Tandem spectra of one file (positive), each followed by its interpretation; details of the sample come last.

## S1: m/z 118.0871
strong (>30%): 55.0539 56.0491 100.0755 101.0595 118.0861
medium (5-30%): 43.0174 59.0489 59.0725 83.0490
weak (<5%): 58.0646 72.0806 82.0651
C5H11NO2, [M+H]+: 5-aminopentanoate or an isomer (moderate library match). C(CCN)CC(=O)O The spectrum does not separate it from 3-Amino-2,2-dimethylpropanoic acid (CC(C)(CN)C(=O)O). Belongs to Organic acids and derivatives > Carboxylic acids and derivatives. It comes off at 1035 s.
Peak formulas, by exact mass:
- 43.0174 C2H3O+ (loss of C3H9NO)
- 55.0539 C4H7+ (loss of CH5NO2)
- 56.0491 C3H6N+ (loss of C2H6O2)
- 59.0489 C3H7O+ (loss of C2H5NO)
- 72.0806 C4H10N+ (loss of CH2O2)
- 82.0651 C5H8N+ (loss of 2 H2O)
- 83.0490 C5H7O+ (loss of H2O + NH3)
- 100.0755 C5H10NO+ (loss of H2O)
- 101.0595 C5H9O2+ (loss of NH3)
- 118.0861 precursor

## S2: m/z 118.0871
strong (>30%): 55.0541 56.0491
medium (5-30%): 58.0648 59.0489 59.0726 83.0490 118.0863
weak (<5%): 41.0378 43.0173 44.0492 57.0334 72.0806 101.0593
Level 3: C5H11NO2 | [M+H]+ | 5-aminopentanoate or isomer | NCCCCC(=O)O. (Carboxylic acids and derivatives). It comes off at 1036 s.
Peak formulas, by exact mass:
- 41.0378 C3H5+ (loss of C2H7NO2)
- 43.0173 C2H3O+ (loss of C3H9NO)
- 44.0492 C2H6N+ (loss of C3H6O2)
- 55.0541 C4H7+ (loss of CH5NO2)
- 56.0491 C3H6N+ (loss of C2H6O2)
- 57.0334 C3H5O+ (loss of C2H7NO)
- 59.0489 C3H7O+ (loss of C2H5NO)
- 72.0806 C4H10N+ (loss of CH2O2)
- 83.0490 C5H7O+ (loss of H2O + NH3)
- 101.0593 C5H9O2+ (loss of NH3)
- 118.0863 precursor

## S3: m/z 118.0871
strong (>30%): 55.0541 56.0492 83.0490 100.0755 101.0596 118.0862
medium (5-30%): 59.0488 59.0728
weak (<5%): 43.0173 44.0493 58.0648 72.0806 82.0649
C5H11NO2, [M+H]+: 5-aminopentanoate or an isomer (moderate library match). C(N)CCCC(=O)O The spectrum does not separate it from 3-Amino-2,2-dimethylpropanoic acid (CC(C)(CN)C(=O)O). Class: Organic acids and derivatives > Carboxylic acids and derivatives. It comes off at 1037 s.
Peak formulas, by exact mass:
- 43.0173 C2H3O+ (loss of C3H9NO)
- 44.0493 C2H6N+ (loss of C3H6O2)
- 55.0541 C4H7+ (loss of CH5NO2)
- 56.0492 C3H6N+ (loss of C2H6O2)
- 59.0488 C3H7O+ (loss of C2H5NO)
- 72.0806 C4H10N+ (loss of CH2O2)
- 82.0649 C5H8N+ (loss of 2 H2O)
- 83.0490 C5H7O+ (loss of H2O + NH3)
- 100.0755 C5H10NO+ (loss of H2O)
- 101.0596 C5H9O2+ (loss of NH3)
- 118.0862 precursor

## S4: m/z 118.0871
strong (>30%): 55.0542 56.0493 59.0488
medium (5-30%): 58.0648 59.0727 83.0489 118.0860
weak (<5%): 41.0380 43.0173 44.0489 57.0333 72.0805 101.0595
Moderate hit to 5-aminopentanoate, NCCCCC(=O)O; C5H11NO2 as [M+H]+. The formula is firmer than the structure. Compound class: Carboxylic acids and derivatives. It comes off at 1037 s.
Peak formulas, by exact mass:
- 41.0380 C3H5+ (loss of C2H7NO2)
- 43.0173 C2H3O+ (loss of C3H9NO)
- 44.0489 C2H6N+ (loss of C3H6O2)
- 55.0542 C4H7+ (loss of CH5NO2)
- 56.0493 C3H6N+ (loss of C2H6O2)
- 57.0333 C3H5O+ (loss of C2H7NO)
- 59.0488 C3H7O+ (loss of C2H5NO)
- 72.0805 C4H10N+ (loss of CH2O2)
- 83.0489 C5H7O+ (loss of H2O + NH3)
- 101.0595 C5H9O2+ (loss of NH3)
- 118.0860 precursor

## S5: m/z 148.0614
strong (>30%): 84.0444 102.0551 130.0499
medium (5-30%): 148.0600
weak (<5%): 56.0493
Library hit: glutamic acid; C5H9NO4; [M+H]+; NC(CCC(=O)O)C(=O)O. Belongs to Organic acids and derivatives > Carboxylic acids and derivatives. It comes off at 1038 s.
Peak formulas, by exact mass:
- 56.0493 C3H6N+ (loss of C2H4O4)
- 84.0444 C4H6NO+ (loss of CH2O2 + H2O)
- 102.0551 C4H8NO2+ (loss of CH2O2)
- 130.0499 C5H8NO3+ (loss of H2O)
- 148.0600 precursor

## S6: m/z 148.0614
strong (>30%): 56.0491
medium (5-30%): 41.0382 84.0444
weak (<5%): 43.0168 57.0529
C5H9NO4, seen as [M+H]+. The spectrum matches glutamic acid, NC(CCC(=O)O)C(=O)O (MSI level 2). (Organic acids and derivatives / Carboxylic acids and derivatives). It comes off at 1039 s.
Peak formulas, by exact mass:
- 41.0382 C3H5+ (loss of C2H5NO4)
- 43.0168 C2H3O+ (loss of C3H7NO3)
- 56.0491 C3H6N+ (loss of C2H4O4)
- 84.0444 C4H6NO+ (loss of CH2O2 + H2O)

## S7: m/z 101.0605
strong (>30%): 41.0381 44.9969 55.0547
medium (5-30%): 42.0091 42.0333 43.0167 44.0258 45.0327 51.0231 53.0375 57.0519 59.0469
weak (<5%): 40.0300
C5H9O2+; most likely C5H8O2 as [M+H]+. No structure assigned. (p = 0.98). It comes off at 1043 s.
Ranked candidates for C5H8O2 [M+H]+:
- 4-pentenoic acid, C=CCCC(=O)O 0.05
- Tiglic acid, CC=C(C)C(=O)O 0.04
- Gamma-Valerolactone, CC1CCC(=O)O1 0.04
- not listed 0.87
Peak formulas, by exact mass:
- 41.0381 C3H5+ (loss of C2H4O2)
- 44.9969 CHO2+ (loss of C4H8)
- 45.0327 C2H5O+ (loss of C3H4O)
- 51.0231 C4H3+ (loss of CH6O2)
- 53.0375 C4H5+ (loss of CH4O2)
- 55.0547 C4H7+ (loss of CH2O2)

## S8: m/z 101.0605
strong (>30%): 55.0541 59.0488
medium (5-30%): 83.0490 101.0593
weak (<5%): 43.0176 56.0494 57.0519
C5H9O2+; most likely C5H8O2 as [M+H]+. No structure assigned. (p = 0.99). It comes off at 1044 s.
Ranked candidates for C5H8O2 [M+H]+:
- 5-valerolactone, O=C1CCCCO1 0.44
- Gamma-Valerolactone, CC1CCC(=O)O1 0.05
- not listed 0.51
Peak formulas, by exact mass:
- 43.0176 C2H3O+ (loss of C3H6O)
- 55.0541 C4H7+ (loss of CH2O2)
- 59.0488 C3H7O+ (loss of C2H2O)
- 83.0490 C5H7O+ (loss of H2O)
- 101.0593 precursor

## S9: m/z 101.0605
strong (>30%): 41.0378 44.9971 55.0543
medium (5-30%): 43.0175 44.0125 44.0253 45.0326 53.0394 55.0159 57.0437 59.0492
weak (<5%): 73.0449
C5H9O2+; most likely C5H8O2 as [M+H]+. No structure assigned. (p = 0.99). It comes off at 1045 s.
Ranked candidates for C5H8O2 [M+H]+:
- 4-pentenoic acid, C=CCCC(=O)O 0.05
- Tiglic acid, CC=C(C)C(=O)O 0.04
- Gamma-Valerolactone, CC1CCC(=O)O1 0.04
- not listed 0.87
Peak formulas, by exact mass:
- 41.0378 C3H5+ (loss of C2H4O2)
- 43.0175 C2H3O+ (loss of C3H6O)
- 44.9971 CHO2+ (loss of C4H8)
- 45.0326 C2H5O+ (loss of C3H4O)
- 53.0394 C4H5+ (loss of CH4O2)
- 55.0543 C4H7+ (loss of CH2O2)
- 59.0492 C3H7O+ (loss of C2H2O)

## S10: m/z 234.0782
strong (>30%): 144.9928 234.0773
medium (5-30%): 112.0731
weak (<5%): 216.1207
C7H17NNaO4S+; most likely C7H17NO4S as [M+Na]+. No structure assigned. Class: Organic sulfonic acids and derivatives. (p = 0.99). It comes off at 1050 s.
Ranked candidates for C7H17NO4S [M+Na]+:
- C[N+](C)(CCO)CCCS(=O)(=O)[O-] 0.54
- not listed 0.46
Peak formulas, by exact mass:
- 112.0731 C4H11NNaO+ (loss of C3H6O3S)
- 144.9928 C3H6NaO3S+ (loss of C4H11NO)
- 234.0773 precursor

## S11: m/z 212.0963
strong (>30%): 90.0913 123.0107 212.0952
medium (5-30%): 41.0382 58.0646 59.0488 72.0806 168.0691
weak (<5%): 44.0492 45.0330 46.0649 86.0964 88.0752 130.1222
Ion formula C7H18NO4S+; adduct and structure open. Class: Organic sulfonic acids and derivatives. (p = 1.00). It comes off at 1058 s.
Peak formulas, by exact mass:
- 41.0382 C3H5+ (loss of C4H13NO4S)
- 45.0330 C2H5O+ (loss of C5H13NO3S)
- 46.0649 C2H8N+ (loss of C5H10O4S)
- 58.0646 C3H8N+ (loss of C4H10O4S)
- 59.0488 C3H7O+ (loss of C4H11NO3S)
- 72.0806 C4H10N+ (loss of C3H8O4S)
- 88.0752 C4H10NO+ (loss of C3H8O3S)
- 90.0913 C4H12NO+ (loss of C3H6O3S)
- 123.0107 C3H7O3S+ (loss of C4H11NO)
- 168.0691 C5H14NO3S+ (loss of C2H4O)
- 212.0952 precursor

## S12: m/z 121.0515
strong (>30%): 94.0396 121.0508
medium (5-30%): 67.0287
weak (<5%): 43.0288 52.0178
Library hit: Purine; C5H4N4; [M+H]+; c1ncc2nc[nH]c2n1. (Imidazopyrimidines). It comes off at 1059 s.
Peak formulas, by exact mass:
- 52.0178 C3H2N+ (loss of C2H3N3)
- 67.0287 C3H3N2+ (loss of C2H2N2)
- 94.0396 C4H4N3+ (loss of HCN)
- 121.0508 precursor

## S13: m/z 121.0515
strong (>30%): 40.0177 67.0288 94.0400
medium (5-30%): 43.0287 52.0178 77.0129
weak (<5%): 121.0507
Purine, C5H4N4, [M+H]+, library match (level 2). SMILES c1ncc2nc[nH]c2n1. (Imidazopyrimidines). It comes off at 1060 s.
Peak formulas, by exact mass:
- 40.0177 C2H2N+ (loss of C3H3N3)
- 52.0178 C3H2N+ (loss of C2H3N3)
- 67.0288 C3H3N2+ (loss of C2H2N2)
- 94.0400 C4H4N3+ (loss of HCN)
- 121.0507 precursor

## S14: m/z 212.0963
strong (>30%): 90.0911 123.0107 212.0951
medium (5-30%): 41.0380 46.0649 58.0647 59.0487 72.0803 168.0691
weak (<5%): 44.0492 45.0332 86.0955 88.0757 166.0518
Ion formula C7H18NO4S+; adduct and structure open. Class: Organic sulfonic acids and derivatives. (p = 1.00). It comes off at 1061 s.
Peak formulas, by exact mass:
- 41.0380 C3H5+ (loss of C4H13NO4S)
- 45.0332 C2H5O+ (loss of C5H13NO3S)
- 46.0649 C2H8N+ (loss of C5H10O4S)
- 58.0647 C3H8N+ (loss of C4H10O4S)
- 59.0487 C3H7O+ (loss of C4H11NO3S)
- 72.0803 C4H10N+ (loss of C3H8O4S)
- 88.0757 C4H10NO+ (loss of C3H8O3S)
- 90.0911 C4H12NO+ (loss of C3H6O3S)
- 123.0107 C3H7O3S+ (loss of C4H11NO)
- 168.0691 C5H14NO3S+ (loss of C2H4O)
- 212.0951 precursor

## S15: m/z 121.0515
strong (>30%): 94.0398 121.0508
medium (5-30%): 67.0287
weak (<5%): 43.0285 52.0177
Purine, C5H4N4, [M+H]+, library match (level 2). SMILES c1ncnc2[nH]cnc12. (Organoheterocyclic compounds > Imidazopyrimidines). It comes off at 1062 s.
Peak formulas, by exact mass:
- 52.0177 C3H2N+ (loss of C2H3N3)
- 67.0287 C3H3N2+ (loss of C2H2N2)
- 94.0398 C4H4N3+ (loss of HCN)
- 121.0508 precursor

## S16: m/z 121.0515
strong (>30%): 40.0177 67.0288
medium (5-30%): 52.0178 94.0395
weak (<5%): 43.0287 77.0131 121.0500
Purine, C5H4N4, [M+H]+, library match (level 2). SMILES [nH]1cnc2cncnc12. Belongs to Imidazopyrimidines. It comes off at 1063 s.
Peak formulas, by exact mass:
- 40.0177 C2H2N+ (loss of C3H3N3)
- 52.0178 C3H2N+ (loss of C2H3N3)
- 67.0288 C3H3N2+ (loss of C2H2N2)
- 94.0395 C4H4N3+ (loss of HCN)
- 121.0500 precursor

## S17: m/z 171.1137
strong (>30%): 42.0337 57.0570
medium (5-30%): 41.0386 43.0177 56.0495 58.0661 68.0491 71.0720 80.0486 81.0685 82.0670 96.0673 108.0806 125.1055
C8H15N2O2+; most likely C8H14N2O2 as [M+H]+. No structure assigned. (p = 0.95). It comes off at 1070 s.
Peak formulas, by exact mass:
- 41.0386 C3H5+ (loss of C5H10N2O2)
- 42.0337 C2H4N+ (loss of C6H11NO2)
- 43.0177 C2H3O+ (loss of C6H12N2O)
- 56.0495 C3H6N+ (loss of C5H9NO2)
- 68.0491 C4H6N+ (loss of C4H9NO2)
- 80.0486 C5H6N+ (loss of C3H9NO2)
- 108.0806 C7H10N+ (loss of CH5NO2)

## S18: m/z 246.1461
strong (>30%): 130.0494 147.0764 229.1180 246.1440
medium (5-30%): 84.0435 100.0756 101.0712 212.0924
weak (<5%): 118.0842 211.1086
C10H20N3O4+; most likely C10H19N3O4 as [M+H]+. No structure assigned. Class: Carboxylic acids and derivatives. (p = 1.00). It comes off at 1071 s.
Ranked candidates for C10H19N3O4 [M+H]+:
- 5-amino-2-(5-aminopentanoylamino)-5-oxopentanoic acid, NCCCCC(=O)NC(CCC(N)=O)C(=O)O (in silico) 0.17
- 5-amino-2-(4-aminopentanoylamino)-5-oxopentanoic acid, CC(N)CCC(=O)NC(CCC(N)=O)C(=O)O (in silico) 0.05
- not listed 0.78
Peak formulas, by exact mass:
- 84.0435 C4H6NO+ (loss of C6H14N2O3)
- 100.0756 C5H10NO+ (loss of C5H10N2O3)
- 101.0712 C4H9N2O+ (loss of C6H11NO3)
- 130.0494 C5H8NO3+ (loss of C5H12N2O)
- 147.0764 C5H11N2O3+ (loss of C5H9NO)
- 229.1180 C10H17N2O4+ (loss of NH3)
- 246.1440 precursor

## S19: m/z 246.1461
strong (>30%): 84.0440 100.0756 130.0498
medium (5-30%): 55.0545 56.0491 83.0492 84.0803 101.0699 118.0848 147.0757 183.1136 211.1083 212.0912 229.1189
C10H20N3O4+; most likely C10H19N3O4 as [M+H]+. No structure assigned. Class: Carboxylic acids and derivatives. (p = 0.95). It comes off at 1071 s.
Ranked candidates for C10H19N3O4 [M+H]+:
- 5-amino-2-(5-aminopentanoylamino)-5-oxopentanoic acid, NCCCCC(=O)NC(CCC(N)=O)C(=O)O (in silico) 0.17
- 5-amino-2-(4-aminopentanoylamino)-5-oxopentanoic acid, CC(N)CCC(=O)NC(CCC(N)=O)C(=O)O (in silico) 0.05
- not listed 0.78
Peak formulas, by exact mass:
- 55.0545 C4H7+ (loss of C6H13N3O4)
- 56.0491 C3H6N+ (loss of C7H14N2O4)
- 83.0492 C5H7O+ (loss of C5H13N3O3)
- 84.0440 C4H6NO+ (loss of C6H14N2O3)
- 84.0803 C5H10N+ (loss of C5H10N2O4)
- 100.0756 C5H10NO+ (loss of C5H10N2O3)
- 101.0699 C4H9N2O+ (loss of C6H11NO3)
- 130.0498 C5H8NO3+ (loss of C5H12N2O)
- 147.0757 C5H11N2O3+ (loss of C5H9NO)
- 211.1083 C10H15N2O3+ (loss of H2O + NH3)
- 229.1189 C10H17N2O4+ (loss of NH3)

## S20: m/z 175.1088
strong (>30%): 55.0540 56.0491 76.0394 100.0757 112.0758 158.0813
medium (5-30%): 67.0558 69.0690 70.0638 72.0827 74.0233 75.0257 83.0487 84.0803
C7H15N2O3+; most likely C7H14N2O3 as [M+H]+. No structure assigned. Class: Carboxylic acids and derivatives. (p = 0.99). It comes off at 1074 s.
Ranked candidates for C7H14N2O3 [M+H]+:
- 2-(5-aminopentanoylamino)acetic acid, NCCCCC(=O)NCC(=O)O (in silico) 0.22
- not listed 0.78
Peak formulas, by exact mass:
- 55.0540 C4H7+ (loss of C3H8N2O3)
- 56.0491 C3H6N+ (loss of C4H9NO3)
- 69.0690 C5H9+ (loss of C2H6N2O3)
- 74.0233 C2H4NO2+ (loss of C5H11NO)
- 76.0394 C2H6NO2+ (loss of C5H9NO)
- 83.0487 C5H7O+ (loss of C2H8N2O2)
- 84.0803 C5H10N+ (loss of C2H5NO3)
- 100.0757 C5H10NO+ (loss of C2H5NO2)
- 112.0758 C6H10NO+ (loss of CH5NO2)
- 158.0813 C7H12NO3+ (loss of NH3)

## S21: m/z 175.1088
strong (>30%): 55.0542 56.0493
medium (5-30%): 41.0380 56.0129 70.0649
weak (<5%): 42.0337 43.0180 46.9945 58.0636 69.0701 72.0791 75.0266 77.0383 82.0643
C7H15N2O3+; most likely C7H14N2O3 as [M+H]+. No structure assigned. Class: Carboxylic acids and derivatives. (p = 0.97). It comes off at 1075 s.
Ranked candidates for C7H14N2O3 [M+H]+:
- 2-(5-aminopentanoylamino)acetic acid, NCCCCC(=O)NCC(=O)O (in silico) 0.18
- NCCCCC(=O)C(=O)NCO (in silico) 0.03
- not listed 0.79
Peak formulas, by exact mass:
- 41.0380 C3H5+ (loss of C4H10N2O3)
- 43.0180 C2H3O+ (loss of C5H12N2O2)
- 55.0542 C4H7+ (loss of C3H8N2O3)
- 56.0129 C2H2NO+ (loss of C5H13NO2)
- 56.0493 C3H6N+ (loss of C4H9NO3)
- 69.0701 C5H9+ (loss of C2H6N2O3)
- 70.0649 C4H8N+ (loss of C3H7NO3)
- 82.0643 C5H8N+ (loss of C2H7NO3)

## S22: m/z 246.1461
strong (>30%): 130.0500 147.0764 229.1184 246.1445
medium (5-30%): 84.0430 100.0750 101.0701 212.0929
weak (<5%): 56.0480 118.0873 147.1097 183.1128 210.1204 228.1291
C10H20N3O4+; most likely C10H19N3O4 as [M+H]+. No structure assigned. Class: Carboxylic acids and derivatives. (p = 0.99). It comes off at 1075 s.
Ranked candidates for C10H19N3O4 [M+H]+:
- 5-amino-2-(5-aminopentanoylamino)-5-oxopentanoic acid, NCCCCC(=O)NC(CCC(N)=O)C(=O)O (in silico) 0.17
- 5-amino-2-(4-aminopentanoylamino)-5-oxopentanoic acid, CC(N)CCC(=O)NC(CCC(N)=O)C(=O)O (in silico) 0.05
- not listed 0.78
Peak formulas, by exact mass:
- 100.0750 C5H10NO+ (loss of C5H10N2O3)
- 101.0701 C4H9N2O+ (loss of C6H11NO3)
- 130.0500 C5H8NO3+ (loss of C5H12N2O)
- 147.0764 C5H11N2O3+ (loss of C5H9NO)
- 229.1184 C10H17N2O4+ (loss of NH3)
- 246.1445 precursor

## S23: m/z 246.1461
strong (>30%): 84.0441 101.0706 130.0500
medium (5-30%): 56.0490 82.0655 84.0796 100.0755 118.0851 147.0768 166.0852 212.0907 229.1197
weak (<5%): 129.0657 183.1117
C10H20N3O4+; most likely C10H19N3O4 as [M+H]+. No structure assigned. Class: Carboxylic acids and derivatives. (p = 0.99). It comes off at 1076 s.
Ranked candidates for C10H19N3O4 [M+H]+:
- 5-amino-2-(5-aminopentanoylamino)-5-oxopentanoic acid, NCCCCC(=O)NC(CCC(N)=O)C(=O)O (in silico) 0.20
- not listed 0.80
Peak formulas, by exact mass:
- 56.0490 C3H6N+ (loss of C7H14N2O4)
- 82.0655 C5H8N+ (loss of C5H12N2O4)
- 84.0441 C4H6NO+ (loss of C6H14N2O3)
- 100.0755 C5H10NO+ (loss of C5H10N2O3)
- 101.0706 C4H9N2O+ (loss of C6H11NO3)
- 118.0851 C5H12NO2+ (loss of C5H8N2O2)
- 129.0657 C5H9N2O2+ (loss of C5H11NO2)
- 130.0500 C5H8NO3+ (loss of C5H12N2O)
- 147.0768 C5H11N2O3+ (loss of C5H9NO)
- 166.0852 C9H12NO2+ (loss of CH8N2O2)
- 183.1117 C9H15N2O2+ (loss of CH5NO2)

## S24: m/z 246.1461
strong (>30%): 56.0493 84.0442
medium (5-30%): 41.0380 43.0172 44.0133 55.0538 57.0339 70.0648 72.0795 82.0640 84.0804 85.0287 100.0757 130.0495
C10H20N3O4+; most likely C10H19N3O4 as [M+H]+. No structure assigned. Class: Carboxylic acids and derivatives. (p = 0.99). It comes off at 1076 s.
Ranked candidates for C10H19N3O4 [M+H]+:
- 5-amino-2-(5-aminopentanoylamino)-5-oxopentanoic acid, NCCCCC(=O)NC(CCC(N)=O)C(=O)O (in silico) 0.20
- not listed 0.80
Peak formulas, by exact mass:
- 41.0380 C3H5+
- 43.0172 C2H3O+
- 44.0133 CH2NO+
- 55.0538 C4H7+ (loss of C6H13N3O4)
- 56.0493 C3H6N+ (loss of C7H14N2O4)
- 57.0339 C3H5O+ (loss of C7H15N3O3)
- 70.0648 C4H8N+ (loss of C6H12N2O4)
- 84.0442 C4H6NO+ (loss of C6H14N2O3)
- 84.0804 C5H10N+ (loss of C5H10N2O4)
- 85.0287 C4H5O2+ (loss of C6H15N3O2)
- 100.0757 C5H10NO+ (loss of C5H10N2O3)
- 130.0495 C5H8NO3+ (loss of C5H12N2O)

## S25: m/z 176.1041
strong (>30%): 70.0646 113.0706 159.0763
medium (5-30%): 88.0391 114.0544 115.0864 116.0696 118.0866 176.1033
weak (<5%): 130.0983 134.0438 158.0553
Level 2: Citrulline | C6H13N3O3 | [M+H]+ | NC(=O)NCCCC(N)C(=O)O. Compound class: Carboxylic acids and derivatives. It comes off at 1085 s.
Peak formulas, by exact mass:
- 70.0646 C4H8N+ (loss of C2H6N2O3)
- 113.0706 C5H9N2O+ (loss of CH5NO2)
- 114.0544 C5H8NO2+ (loss of CH6N2O)
- 115.0864 C5H11N2O+ (loss of CH3NO2)
- 116.0696 C5H10NO2+ (loss of CH4N2O)
- 118.0866 C5H12NO2+ (loss of CH2N2O)
- 130.0983 C5H12N3O+ (loss of CH2O2)
- 159.0763 C6H11N2O3+ (loss of NH3)
- 176.1033 precursor

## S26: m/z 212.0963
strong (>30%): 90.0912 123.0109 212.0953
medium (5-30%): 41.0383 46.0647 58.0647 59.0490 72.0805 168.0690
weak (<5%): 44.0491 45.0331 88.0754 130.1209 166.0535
Ion formula C7H18NO4S+; adduct and structure open. Class: Organic sulfonic acids and derivatives. (p = 1.00). It comes off at 1088 s.
Peak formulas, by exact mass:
- 41.0383 C3H5+ (loss of C4H13NO4S)
- 45.0331 C2H5O+ (loss of C5H13NO3S)
- 46.0647 C2H8N+ (loss of C5H10O4S)
- 58.0647 C3H8N+ (loss of C4H10O4S)
- 59.0490 C3H7O+ (loss of C4H11NO3S)
- 72.0805 C4H10N+ (loss of C3H8O4S)
- 88.0754 C4H10NO+ (loss of C3H8O3S)
- 90.0912 C4H12NO+ (loss of C3H6O3S)
- 123.0109 C3H7O3S+ (loss of C4H11NO)
- 168.0690 C5H14NO3S+ (loss of C2H4O)
- 212.0953 precursor

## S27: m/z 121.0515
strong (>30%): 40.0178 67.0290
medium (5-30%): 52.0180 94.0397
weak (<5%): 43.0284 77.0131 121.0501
[M+H]+ of Purine (C5H4N4); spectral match. c1ncc2nc[nH]c2n1. (Organoheterocyclic compounds > Imidazopyrimidines). It comes off at 1090 s.
Peak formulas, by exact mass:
- 40.0178 C2H2N+ (loss of C3H3N3)
- 52.0180 C3H2N+ (loss of C2H3N3)
- 67.0290 C3H3N2+ (loss of C2H2N2)
- 94.0397 C4H4N3+ (loss of HCN)
- 121.0501 precursor

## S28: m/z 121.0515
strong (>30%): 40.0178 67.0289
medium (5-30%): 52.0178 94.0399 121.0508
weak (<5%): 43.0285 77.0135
Neutral formula C5H4N4 ([M+H]+); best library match Purine, SMILES c1ncc2nc[nH]c2n1. Belongs to Organoheterocyclic compounds / Imidazopyrimidines. It comes off at 1093 s.
Peak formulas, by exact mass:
- 40.0178 C2H2N+ (loss of C3H3N3)
- 52.0178 C3H2N+ (loss of C2H3N3)
- 67.0289 C3H3N2+ (loss of C2H2N2)
- 94.0399 C4H4N3+ (loss of HCN)
- 121.0508 precursor

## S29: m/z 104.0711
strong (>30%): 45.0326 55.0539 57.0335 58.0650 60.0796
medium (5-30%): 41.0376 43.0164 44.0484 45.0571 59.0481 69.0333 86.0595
C4H10NO2+; most likely C4H9NO2 as [M+H]+. No structure assigned. (p = 0.94). It comes off at 1096 s.
Ranked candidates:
- 3-aminoisobutanoic acid, CC(CN)C(=O)O as [M+H]+ 0.10
- carboxy(trimethyl)azanium, C[N+](C)(C)C(=O)O as [M]+ 0.06
- gamma-Aminobutyric acid, NCCCC(=O)O as [M+H]+ 0.04
- not listed 0.80
Peak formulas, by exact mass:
- 41.0376 C3H5+ (loss of CH5NO2)
- 44.0484 C2H6N+ (loss of C2H4O2)
- 45.0326 C2H5O+ (loss of C2H5NO)
- 57.0335 C3H5O+ (loss of CH5NO)
- 58.0650 C3H8N+ (loss of CH2O2)
- 59.0481 C3H7O+ (loss of CH3NO)
- 69.0333 C4H5O+ (loss of H2O + NH3)
- 86.0595 C4H8NO+ (loss of H2O)

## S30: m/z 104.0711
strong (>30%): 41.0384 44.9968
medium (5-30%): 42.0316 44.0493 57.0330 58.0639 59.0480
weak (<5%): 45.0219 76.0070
C4H10NO2+; most likely C4H9NO2 as [M+H]+. No structure assigned. (p = 0.91). It comes off at 1097 s.
Peak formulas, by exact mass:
- 41.0384 C3H5+ (loss of CH5NO2)
- 44.0493 C2H6N+ (loss of C2H4O2)
- 44.9968 CHO2+ (loss of C3H9N)
- 57.0330 C3H5O+ (loss of CH5NO)

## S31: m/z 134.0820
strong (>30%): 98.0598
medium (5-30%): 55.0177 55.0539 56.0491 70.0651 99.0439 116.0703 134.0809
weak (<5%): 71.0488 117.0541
C5H12NO3+; most likely C5H11NO3 as [M+H]+. No structure assigned. Class: Carboxylic acids and derivatives. (p = 0.99). It comes off at 1099 s.
Ranked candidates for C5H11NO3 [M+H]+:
- 5-amino-4-hydroxypentanoic acid, NCC(O)CCC(=O)O 0.09
- 4-amino-5-hydroxypentanoic acid, NC(CO)CCC(=O)O 0.05
- not listed 0.86
Peak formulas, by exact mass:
- 55.0177 C3H3O+ (loss of C2H9NO2)
- 55.0539 C4H7+ (loss of CH5NO3)
- 56.0491 C3H6N+ (loss of C2H6O3)
- 70.0651 C4H8N+ (loss of CH2O2 + H2O)
- 98.0598 C5H8NO+ (loss of 2 H2O)
- 99.0439 C5H7O2+ (loss of H2O + NH3)
- 116.0703 C5H10NO2+ (loss of H2O)
- 134.0809 precursor

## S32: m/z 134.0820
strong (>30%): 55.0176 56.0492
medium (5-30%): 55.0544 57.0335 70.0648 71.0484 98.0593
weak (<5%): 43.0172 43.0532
Ion formula C5H12NO3+; adduct and structure open. Class: Carboxylic acids and derivatives. (p = 1.00). It comes off at 1099 s.
Peak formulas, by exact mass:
- 43.0172 C2H3O+ (loss of C3H9NO2)
- 55.0176 C3H3O+ (loss of C2H9NO2)
- 55.0544 C4H7+ (loss of CH5NO3)
- 56.0492 C3H6N+ (loss of C2H6O3)
- 57.0335 C3H5O+ (loss of C2H7NO2)
- 70.0648 C4H8N+ (loss of CH2O2 + H2O)
- 71.0484 C4H7O+ (loss of CH5NO2)
- 98.0593 C5H8NO+ (loss of 2 H2O)

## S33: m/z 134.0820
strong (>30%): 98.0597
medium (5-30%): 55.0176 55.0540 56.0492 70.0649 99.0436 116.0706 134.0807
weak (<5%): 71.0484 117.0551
C5H12NO3+; most likely C5H11NO3 as [M+H]+. No structure assigned. Class: Carboxylic acids and derivatives. (p = 0.99). It comes off at 1101 s.
Ranked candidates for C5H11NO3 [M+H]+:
- 5-amino-4-hydroxypentanoic acid, NCC(O)CCC(=O)O 0.09
- 4-amino-5-hydroxypentanoic acid, NC(CO)CCC(=O)O 0.05
- not listed 0.86
Peak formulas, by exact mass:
- 55.0176 C3H3O+ (loss of C2H9NO2)
- 55.0540 C4H7+ (loss of CH5NO3)
- 56.0492 C3H6N+ (loss of C2H6O3)
- 70.0649 C4H8N+ (loss of CH2O2 + H2O)
- 98.0597 C5H8NO+ (loss of 2 H2O)
- 99.0436 C5H7O2+ (loss of H2O + NH3)
- 116.0706 C5H10NO2+ (loss of H2O)
- 134.0807 precursor

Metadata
Organism or sample type: Mus musculus
MS platform: Agilent 6545 series quadrupole
Preparation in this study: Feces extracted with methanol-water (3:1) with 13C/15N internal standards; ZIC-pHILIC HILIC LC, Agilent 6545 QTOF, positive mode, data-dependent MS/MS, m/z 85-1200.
Mouse group: C
Strain: C57BL/6
Material: feces
Treatment: naive, no treatment
Time: day 0
Study: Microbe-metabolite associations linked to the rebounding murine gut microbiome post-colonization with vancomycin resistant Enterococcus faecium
